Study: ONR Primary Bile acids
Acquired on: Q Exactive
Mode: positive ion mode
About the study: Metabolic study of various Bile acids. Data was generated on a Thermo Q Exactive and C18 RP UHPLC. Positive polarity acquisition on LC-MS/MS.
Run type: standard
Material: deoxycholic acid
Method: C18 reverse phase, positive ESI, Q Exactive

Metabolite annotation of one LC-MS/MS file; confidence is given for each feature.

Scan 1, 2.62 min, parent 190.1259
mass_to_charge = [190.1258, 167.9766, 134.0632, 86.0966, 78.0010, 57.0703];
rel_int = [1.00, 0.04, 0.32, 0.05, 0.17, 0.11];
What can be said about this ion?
Ion C9H20NOS+, likely [M+H]+ of C9H19NOS; structure open. Confidence 0.90.
Peak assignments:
190.1258: C9H20NOS+ (precursor)
134.0632: C5H12NOS+
86.0966: C5H12N+
78.0010: CH4NOS+
57.0703: C4H9+

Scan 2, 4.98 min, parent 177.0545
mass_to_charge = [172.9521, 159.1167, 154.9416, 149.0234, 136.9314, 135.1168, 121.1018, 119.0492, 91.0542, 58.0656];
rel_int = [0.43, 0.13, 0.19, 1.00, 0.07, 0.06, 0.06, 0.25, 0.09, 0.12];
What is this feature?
Composition C10H9O3+; not identified further. Confidence 0.99.
Chance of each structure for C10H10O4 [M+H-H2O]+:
Monoethyl phthalate, CCOC(=O)c1ccccc1C(=O)O 0.29
none of these 0.71
Peak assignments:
149.0234: C8H5O3+
119.0492: C8H7O+
91.0542: C7H7+

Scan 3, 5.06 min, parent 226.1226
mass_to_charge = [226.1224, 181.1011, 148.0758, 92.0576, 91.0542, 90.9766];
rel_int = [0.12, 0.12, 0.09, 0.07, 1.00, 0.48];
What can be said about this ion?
Composition C15H16NO+; not identified further. Confidence 1.00.
Peak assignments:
226.1224: C15H16NO+ (precursor)
181.1011: C14H13+
148.0758: C9H10NO+
91.0542: C7H7+
